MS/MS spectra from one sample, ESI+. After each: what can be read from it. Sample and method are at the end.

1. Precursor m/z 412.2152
{"data": [[76.0218, 12, "C2H6NS+"], [81.0702, 7, "C6H9+"], [91.0545, 8, "C7H7+"], [105.0701, 7, "C8H9+"], [118.0322, 10, "C4H8NOS+"], [119.0857, 10, "C9H11+"], [122.0270, 100, "C3H8NO2S+"], [130.0501, 11, "C5H8NO3+"], [133.1012, 8, "C10H13+"], [146.0276, 8, "C5H8NO2S+"], [147.0810, 6, "C10H11O+"], [147.1172, 8, "C11H15+"], [164.0377, 48, "C5H10NO3S+"], [189.1646, 10, "C14H21+"]]}
Annotation: Ion C21H34NO5S+, likely [M+H]+ of C21H33NO5S; structure open. Class: Carboxylic acids and derivatives. RT 4.9 min.
Candidates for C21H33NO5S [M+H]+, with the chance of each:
- CCCCCCCC=CC=CC=CC(CC(=O)O)SCC(NC(C)=O)C(=O)O (in silico), p=14%
- CCCCCC=CC=CC=CC(CCCC(=O)O)SCC(NC(C)=O)C(=O)O (in silico), p=3%
- none of these, p=83%

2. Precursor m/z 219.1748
{"data": [[81.0700, 33, "C6H9+"], [84.0447, 26], [91.0542, 97, "C7H7+"], [95.0856, 23, "C7H11+"], [102.0552, 17], [109.1014, 24, "C8H13+"], [121.1012, 29, "C9H13+"], [135.1172, 18, "C10H15+"], [136.0760, 23], [172.9530, 56], [190.9634, 24], [191.1789, 20, "C14H23+"], [201.1635, 20, "C15H21+"], [219.1744, 100, "C15H23O+ precursor"]]}
Annotation: Ion formula C15H23O+; adduct and structure open. RT 4.8 min.

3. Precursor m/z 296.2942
{"data": [[55.0548, 18, "C4H7+"], [57.0704, 37, "C4H9+"], [60.0449, 28, "C2H6NO+"], [69.0703, 50, "C5H9+"], [71.0859, 26, "C5H11+"], [81.0700, 20, "C6H9+"], [83.0857, 50, "C6H11+"], [85.1014, 16, "C6H13+"], [95.0854, 15, "C7H11+"], [97.1013, 35, "C7H13+"], [109.1008, 20, "C8H13+"], [111.1169, 26, "C8H15+"], [254.2840, 37, "C17H36N+"], [296.2940, 100, "C19H38NO+ precursor"]]}
Annotation: Ion formula C19H38NO+; adduct and structure open. RT 5.2 min.

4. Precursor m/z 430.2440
{"data": [[81.0701, 59, "C6H9+"], [95.0856, 55, "C7H11+"], [107.0856, 17, "C8H11+"], [109.1013, 55, "C8H13+"], [121.1012, 35, "C9H13+"], [123.1168, 12, "C9H15+"], [135.1168, 37, "C10H15+"], [137.0961, 15, "C9H13O+"], [137.1325, 47, "C10H17+"], [155.1067, 16, "C9H15O2+"], [177.1640, 10, "C13H21+"], [191.1795, 100, "C14H23+"], [201.1637, 14, "C15H21+"], [219.1746, 37, "C15H23O+"]]}
Annotation: Ion C21H36NO8+, likely [M+NH4]+ of C21H32O8; structure open. RT 4.7 min.

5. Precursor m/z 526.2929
{"data": [[62.0604, 16, "C2H8NO+"], [67.0546, 25, "C5H7+"], [79.0544, 22, "C6H7+"], [81.0701, 20, "C6H9+"], [91.0542, 22, "C7H7+"], [93.0699, 25, "C7H9+"], [95.0856, 15, "C7H11+"], [105.0699, 15, "C8H9+"], [107.0856, 12, "C8H11+"], [119.0855, 15, "C9H11+"], [131.0856, 12, "C10H11+"], [133.1011, 8, "C10H13+"], [385.2739, 100, "C25H37O3+"], [386.2771, 10]]}
Annotation: [M+H]+ of LPE 22:6, C27H44NO7P (rule-based lipid annotation). RT 5.0 min.

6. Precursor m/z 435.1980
{"data": [[181.0111, 12, "C6H6NaO5+"], [199.0214, 68, "C6H8NaO6+"], [259.1667, 100, "C15H24NaO2+"], [260.1696, 3], [371.1296, 12], [399.1237, 9], [417.1341, 32], [418.1357, 5], [435.1996, 18, "C21H32NaO8+ precursor"]]}
Annotation: Ion C21H32NaO8+, likely [M+Na]+ of C21H32O8; structure open. RT 4.8 min.

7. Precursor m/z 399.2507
{"data": [[55.0548, 27, "C4H7+"], [57.0704, 76, "C4H9+"], [59.0496, 6, "C3H7O+"], [83.0857, 31, "C6H11+"], [98.9842, 13, "H4O4P+"], [101.0962, 46, "C6H13O+"], [125.0000, 6, "C2H6O4P+"], [143.0104, 15, "C2H8O5P+"], [184.0737, 3], [199.0730, 100, "C6H16O5P+"], [200.0762, 3], [243.0985, 3], [299.1613, 40, "C12H28O6P+"], [399.2498, 6, "C18H40O7P+ precursor"]]}
Annotation: C18H39O7P, seen as [M+H]+; assigned to Tri(butoxyethyl)phosphate, CCCCOCCOP(=O)(OCCOCCCC)OCCOCCCC. Class: Organic phosphoric acids and derivatives. RT 5.3 min.
Candidates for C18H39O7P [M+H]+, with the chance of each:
- Tri(butoxyethyl)phosphate, CCCCOCCOP(=O)(OCCOCCCC)OCCOCCCC, p=97%
- none of these, p=3%

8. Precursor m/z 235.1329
{"data": [[81.0701, 3], [91.0543, 11, "C7H7+"], [95.0857, 3], [105.0696, 3], [107.0854, 10, "C8H11+"], [109.1012, 3], [111.0439, 3], [135.0805, 8, "C9H11O+"], [137.0597, 17, "C8H9O2+"], [161.0596, 8, "C10H9O2+"], [193.1223, 100, "C12H17O2+"], [194.1252, 6], [217.1229, 3], [235.1329, 7, "C14H19O3+ precursor"]]}
Annotation: Ion formula C14H19O3+; adduct and structure open. RT 4.8 min.

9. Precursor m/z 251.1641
{"data": [[79.0544, 4, "C6H7+"], [81.0701, 8, "C6H9+"], [91.0543, 3], [129.0700, 4, "C10H9+"], [135.0804, 12, "C9H11O+"], [179.1430, 6, "C12H19O+"], [191.1430, 19, "C13H19O+"], [192.1501, 3], [193.1221, 4, "C12H17O2+"], [209.1184, 17, "C12H17O3+"], [209.1536, 76, "C13H21O2+"], [210.1573, 4], [219.1380, 9, "C14H19O2+"], [251.1641, 100, "C15H23O3+ precursor"]]}
Annotation: Ion formula C15H23O3+; adduct and structure open. Possibly formed in the source. RT 5.0 min.

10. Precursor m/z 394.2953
{"data": [[57.0340, 14, "C3H5O+"], [60.0813, 21, "C3H10N+"], [67.0546, 8, "C5H7+"], [69.0703, 4, "C5H9+"], [81.0701, 10, "C6H9+"], [85.0286, 100, "C4H5O2+"], [86.0319, 4], [93.0700, 11, "C7H9+"], [95.0856, 9, "C7H11+"], [107.0855, 8, "C8H11+"], [121.1012, 8, "C9H13+"], [157.0501, 5, "C7H9O4+"], [191.1795, 6, "C14H23+"], [394.2954, 71, "C23H40NO4+ precursor"]]}
Annotation: Ion formula C23H40NO4+; adduct and structure open. Class: Fatty Acyls. RT 4.9 min.

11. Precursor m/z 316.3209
{"data": [[57.0704, 10, "C4H9+"], [70.0654, 4], [71.0858, 8, "C5H11+"], [85.0285, 1], [85.1013, 5, "C6H13+"], [88.0758, 11], [102.0914, 1], [106.0863, 27], [298.3097, 1], [316.3208, 100, "C19H42NO2+ precursor"]]}
Annotation: Ion formula C19H42NO2+; adduct and structure open. RT 4.9 min.

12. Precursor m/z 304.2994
{"data": [[58.0656, 14, "C3H8N+"], [71.0858, 3, "C5H11+"], [85.0286, 3], [85.1013, 1], [90.9767, 3], [91.0543, 43, "C7H7+"], [113.0598, 12], [117.0699, 2, "C9H9+"], [123.1169, 1], [130.0649, 2], [180.1024, 1], [212.2373, 26, "C14H30N+"], [213.2413, 1], [304.2994, 100, "C21H38N+ precursor"]]}
Annotation: [M]+ of C21H38N: Benzododecinium, CCCCCCCCCCCC[N+](C)(C)Cc1ccccc1, or an isomer much like it. Class: Benzene and substituted derivatives. RT 5.2 min.
Candidates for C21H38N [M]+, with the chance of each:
- Benzododecinium, CCCCCCCCCCCC[N+](C)(C)Cc1ccccc1, p=96%
- none of these, p=4%

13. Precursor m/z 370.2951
{"data": [[60.0813, 13, "C3H10N+"], [69.0702, 2], [85.0286, 100, "C4H5O2+"], [95.0855, 3], [107.0857, 2], [109.1012, 2], [121.1008, 3], [124.0871, 2], [135.1171, 3], [144.1020, 3], [191.1794, 3], [209.1905, 3], [311.2206, 5, "C18H31O4+"], [370.2957, 42, "C21H40NO4+ precursor"]]}
Annotation: Lipid: CAR 14:1 (C21H39NO4, [M+H]+). The chain is known only by its carbons and double bonds. RT 4.9 min.

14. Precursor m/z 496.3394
{"data": [[60.0813, 3], [86.0966, 16, "C5H12N+"], [104.1070, 85, "C5H14NO+"], [124.9998, 6, "C2H6O4P+"], [184.0734, 100, "C5H15NO4P+"], [313.2720, 2], [478.3289, 7, "C24H49NO6P+"], [496.3400, 17, "C24H51NO7P+ precursor"]]}
Annotation: lysophosphatidylcholine; LPC 16:0; C24H50NO7P; [M+H]+. RT 5.1 min.

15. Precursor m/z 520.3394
{"data": [[60.0813, 3], [86.0966, 11, "C5H12N+"], [104.1071, 17, "C5H14NO+"], [125.0000, 5, "C2H6O4P+"], [184.0734, 100, "C5H15NO4P+"], [520.3397, 4, "C26H51NO7P+ precursor"]]}
Annotation: Lipid: LPC 18:2 (C26H50NO7P, [M+H]+). RT 5.0 min.

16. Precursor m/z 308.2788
{"data": [[57.0704, 45, "C4H9+"], [71.0858, 54, "C5H11+"], [85.1013, 62, "C6H13+"], [89.0598, 100], [91.0543, 23, "C7H7+"], [99.1169, 6, "C7H15+"], [105.0335, 10], [107.0702, 8, "C4H11O3+"], [117.0698, 14], [129.0697, 14], [131.0855, 6], [133.0859, 33], [151.0966, 100, "C6H15O4+"], [291.2524, 31, "C16H35O4+"]]}
Annotation: Ion C16H38NO4+, likely [M+NH4]+ of C16H34O4; structure open. Class: Organooxygen compounds. RT 5.1 min.
Candidates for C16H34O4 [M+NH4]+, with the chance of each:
- 2-[2-(2-decoxyethoxy)ethoxy]ethanol, CCCCCCCCCCOCCOCCOCCO, p=49%
- 2-[2-[2-(8-methylnonoxy)ethoxy]ethoxy]ethanol, CC(C)CCCCCCCOCCOCCOCCO, p=14%
- 2-[2-[2-(3-methylnonoxy)ethoxy]ethoxy]ethanol, CCCCCCC(C)CCOCCOCCOCCO, p=6%
- 2-[2-[2-(7-methylnonoxy)ethoxy]ethoxy]ethanol, CCC(C)CCCCCCOCCOCCOCCO, p=4%
- none of these, p=27%

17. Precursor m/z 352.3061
{"data": [[57.0704, 36, "C4H9+"], [71.0859, 49, "C5H11+"], [83.0857, 8, "C6H11+"], [85.1013, 49, "C6H13+"], [89.0598, 100], [99.1169, 6, "C7H15+"], [107.0703, 9, "C4H11O3+"], [133.0859, 50], [141.1641, 4], [151.0970, 7, "C6H15O4+"], [177.1122, 12], [195.1226, 59, "C8H19O5+"], [335.2788, 55, "C18H39O5+"], [336.2830, 6]]}
Annotation: Ion C18H42NO5+, likely [M+NH4]+ of C18H38O5; structure open. Class: Organooxygen compounds. RT 5.1 min.
Candidates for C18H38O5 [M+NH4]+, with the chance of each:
- 2-[2-[2-(2-decoxyethoxy)ethoxy]ethoxy]ethanol, CCCCCCCCCCOCCOCCOCCOCCO, p=37%
- 2-[2-[2-[2-(8-methylnonoxy)ethoxy]ethoxy]ethoxy]ethanol, CC(C)CCCCCCCOCCOCCOCCOCCO, p=5%
- none of these, p=58%

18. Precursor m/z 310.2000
{"data": [[59.0496, 9, "C3H7O+"], [60.0813, 4, "C3H10N+"], [69.0703, 4, "C5H9+"], [81.0701, 8, "C6H9+"], [83.0857, 5, "C6H11+"], [85.0286, 100, "C4H5O2+"], [93.0701, 5, "C7H9+"], [95.0854, 8, "C7H11+"], [109.1016, 8, "C8H13+"], [121.1008, 16, "C9H13+"], [123.1168, 8, "C9H15+"], [130.0500, 9, "C5H8NO3+"], [291.1960, 5], [310.2020, 31, "C17H28NO4+ precursor"]]}
Annotation: CAR 10:3, C17H27NO4, [M+H]+; acylcarnitine by its class-specific fragments. The chain is known only by its carbons and double bonds. RT 4.8 min.

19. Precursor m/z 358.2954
{"data": [[57.0704, 3], [60.0813, 11, "C3H10N+"], [71.0859, 3], [81.0699, 2], [85.0285, 100, "C4H5O2+"], [85.1011, 2], [144.1020, 3], [197.1898, 5, "C13H25O+"], [299.2210, 9, "C17H31O4+"], [358.2956, 43, "C20H40NO4+ precursor"]]}
Annotation: acylcarnitine; CAR 13:0; C20H39NO4; [M+H]+. RT 4.9 min.

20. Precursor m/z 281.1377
{"data": [[57.0340, 11, "C3H5O+"], [61.0289, 8, "C2H5O2+"], [69.0338, 37, "C4H5O+"], [81.0337, 5, "C5H5O+"], [83.0493, 10, "C5H7O+"], [85.0286, 11, "C4H5O2+"], [91.0390, 7, "C3H7O3+"], [107.0856, 47, "C8H11+"], [111.0441, 9, "C6H7O2+"], [119.0856, 7, "C9H11+"], [129.0547, 10, "C6H9O3+"], [135.0805, 100, "C9H11O+"], [136.0839, 4], [147.0652, 8, "C6H11O4+"]]}
Annotation: Ion formula C15H21O5+; adduct and structure open. RT 4.8 min.
Candidates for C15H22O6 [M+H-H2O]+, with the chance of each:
- Cc1ccc(C2OC(CO)C(O)C(C(O)CO)O2)cc1C, p=27%
- Cc1ccc(C2OCC(O)C(C(O)C(O)CO)O2)cc1C, p=9%
- Cc1ccc(C2OCC(O)C(C(O)C(O)CO)O2)c(C)c1, p=7%
- none of these, p=57%

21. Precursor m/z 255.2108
{"data": [[69.0702, 22, "C5H9+"], [81.0701, 42, "C6H9+"], [83.0857, 30, "C6H11+"], [93.0702, 16, "C7H9+"], [95.0857, 24, "C7H11+"], [107.0855, 18, "C8H11+"], [109.1012, 21, "C8H13+"], [121.1012, 21, "C9H13+"], [145.1012, 22, "C11H13+"], [147.1171, 31, "C11H15+"], [159.1171, 32, "C12H15+"], [173.1332, 15, "C13H17+"], [195.1017, 20], [255.2112, 100, "C19H27+ precursor"]]}
Annotation: Ion formula C19H27+; adduct and structure open. RT 4.9 min.

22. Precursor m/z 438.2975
{"data": [[57.0705, 5], [84.0809, 12, "C5H10N+"], [89.0602, 4], [95.0857, 5, "C7H11+"], [108.8514, 3], [155.0104, 15, "C3H8O5P+"], [266.2839, 100, "C18H36N+"], [267.2869, 7], [284.2945, 48, "C18H38NO+"], [297.7602, 3], [356.4069, 3], [364.2596, 6, "C18H39NO4P+"], [420.2895, 22, "C21H43NO5P+"], [438.2946, 36, "C21H45NO6P+ precursor"]]}
Annotation: LPE O-16:1, C21H44NO6P, [M+H]+ (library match). Compound class: ether lysophosphatidylethanolamine. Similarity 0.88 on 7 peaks. RT 5.2 min.

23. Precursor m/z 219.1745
{"data": [[57.0704, 19, "C4H9+"], [84.0446, 1], [91.0543, 2, "C7H7+"], [119.0853, 1, "C9H11+"], [133.1012, 1], [135.0806, 1, "C9H11O+"], [135.1165, 1, "C10H15+"], [136.0758, 1], [145.1011, 1], [161.1330, 1, "C12H17+"], [163.1118, 6, "C11H15O+"], [177.1271, 1, "C12H17O+"], [203.1435, 3, "C14H19O+"], [219.1747, 100, "C15H23O+ precursor"]]}
Annotation: Ion formula C15H23O+; adduct and structure open. RT 5.3 min.

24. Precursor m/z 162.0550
{"data": [[91.0543, 2], [103.0390, 3], [105.0336, 100, "C7H5O+"], [106.0370, 5], [118.0652, 9, "C8H8N+"], [122.0599, 2], [129.0698, 5], [134.0603, 7, "C8H8NO+"], [139.9824, 2], [144.0445, 3], [162.0550, 30, "C9H8NO2+ precursor"]]}
Annotation: Ion formula C9H8NO2+; adduct and structure open. RT 5.0 min.

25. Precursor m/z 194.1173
{"data": [[58.0657, 18, "C3H8N+"], [91.0543, 8, "C7H7+"], [95.0493, 12, "C6H7O+"], [105.0335, 14, "C7H5O+"], [107.0491, 5, "C7H7O+"], [111.9682, 6], [118.0863, 5, "C5H12NO2+"], [119.0493, 5, "C8H7O+"], [120.0448, 5, "C7H6NO+"], [135.0440, 50, "C8H7O2+"], [149.0599, 5, "C9H9O2+"], [167.0703, 15], [177.0546, 6], [194.1177, 100, "C11H16NO2+ precursor"]]}
Annotation: Ion formula C11H16NO2+; adduct and structure open. RT 5.0 min.

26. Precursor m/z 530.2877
{"data": [[57.0340, 39, "C3H5O+"], [67.0546, 16, "C5H7+"], [79.0544, 13, "C6H7+"], [81.0700, 13, "C6H9+"], [91.0543, 19, "C7H7+"], [93.0700, 13, "C7H9+"], [95.0856, 17, "C7H11+"], [103.0390, 100, "C4H7O3+"], [105.0699, 13, "C8H9+"], [119.0855, 21, "C9H11+"], [133.1012, 12, "C10H13+"], [157.0497, 19, "C7H9O4+"], [203.1795, 14, "C15H23+"], [389.2687, 40, "C24H37O4+"]]}
Annotation: Ion formula C26H45NO8P+; adduct and structure open. Class: Glycerophospholipids. RT 5.1 min.

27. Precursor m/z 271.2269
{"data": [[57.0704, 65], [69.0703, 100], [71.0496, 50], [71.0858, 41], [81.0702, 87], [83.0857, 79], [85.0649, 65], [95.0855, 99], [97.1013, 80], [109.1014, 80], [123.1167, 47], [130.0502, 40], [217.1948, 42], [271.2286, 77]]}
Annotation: No annotation. RT 5.2 min.

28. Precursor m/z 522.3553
{"data": [[86.0965, 11, "C5H12N+"], [104.1070, 11, "C5H14NO+"], [124.9999, 4, "C2H6O4P+"], [184.0734, 100, "C5H15NO4P+"], [522.3580, 3, "C26H53NO7P+ precursor"]]}
Annotation: Fragments are those of a lysophosphatidylcholine. Mass fits LPC 18:1, C26H52NO7P, as [M+H]+. Double-bond position and branching are not determined. RT 5.2 min.

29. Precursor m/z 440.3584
{"data": [[57.0704, 26, "C4H9+"], [59.0496, 25, "C3H7O+"], [71.0859, 37, "C5H11+"], [83.0858, 9, "C6H11+"], [85.1013, 42, "C6H13+"], [87.0441, 52, "C4H7O2+"], [89.0598, 100, "C4H9O2+"], [117.0911, 6, "C6H13O2+"], [133.0860, 55, "C6H13O3+"], [141.1637, 6, "C10H21+"], [177.1122, 16, "C8H17O4+"], [229.2162, 7, "C14H29O2+"], [283.1750, 19, "C12H27O7+"], [423.3303, 24, "C22H47O7+"]]}
Annotation: Ion C22H50NO7+, likely [M+NH4]+ of C22H46O7; structure open. Class: Organooxygen compounds. RT 5.1 min.
Candidates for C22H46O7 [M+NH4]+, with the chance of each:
- CCCCCCCCCCOCCOCCOCCOCCOCCOCCO, p=44%
- CC(C)CCCCCCCOCCOCCOCCOCCOCCOCCO, p=7%
- none of these, p=49%

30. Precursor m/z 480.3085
{"data": [[57.0341, 4, "C3H5O+"], [57.0704, 4, "C4H9+"], [67.0546, 5, "C5H7+"], [69.0702, 10, "C5H9+"], [71.0859, 4], [81.0701, 8, "C6H9+"], [83.0857, 10, "C6H11+"], [95.0856, 10, "C7H11+"], [97.1013, 8, "C7H13+"], [109.1012, 6, "C8H13+"], [121.1012, 7, "C9H13+"], [135.1168, 6, "C10H15+"], [339.2897, 100, "C21H39O3+"], [340.2929, 7]]}
Annotation: Fragments are those of a lysophosphatidylethanolamine. Mass fits LPE 18:1, C23H46NO7P, as [M+H]+. RT 5.1 min.

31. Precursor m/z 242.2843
{"data": [[57.0704, 39, "C4H9+"], [71.0859, 30, "C5H11+"], [85.1013, 19, "C6H13+"], [242.2843, 100, "C16H36N+ precursor"]]}
Annotation: Ion formula C16H36N+; adduct and structure open. Class: Organonitrogen compounds. RT 5.0 min.

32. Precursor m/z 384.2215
{"data": [[59.0495, 68, "C3H7O+"], [74.0063, 28, "C2H4NS+"], [81.0700, 42, "C6H9+"], [95.0857, 37, "C7H11+"], [107.0858, 23, "C8H11+"], [109.1014, 21, "C8H13+"], [117.0914, 12, "C6H13O2+"], [120.0112, 22, "C3H6NO2S+"], [121.1011, 24, "C9H13+"], [123.1170, 12, "C9H15+"], [130.0502, 22, "C5H8NO3+"], [162.0222, 100, "C5H8NO3S+"], [163.1480, 12, "C12H19+"], [255.2112, 11, "C19H27+"]]}
Annotation: Ion C20H34NO4S+, likely [M+H]+ of C20H33NO4S; structure open. RT 4.8 min.

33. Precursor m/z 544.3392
{"data": [[60.0812, 2], [86.0966, 17, "C5H12N+"], [104.1071, 71, "C5H14NO+"], [125.0003, 3], [184.0734, 100, "C5H15NO4P+"], [544.3408, 8, "C28H51NO7P+ precursor"]]}
Annotation: lysophosphatidylcholine; LPC 20:4; C28H50NO7P; [M+H]+. RT 5.0 min.

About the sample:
Organism: Homo sapiens
MS platform: Q Exactive
Clinical group: healthy
Method: C18 positive ESI, Q Exactive
Material: urine
Extract: methanol
Dataset: Amerindians UrbanizationGradient
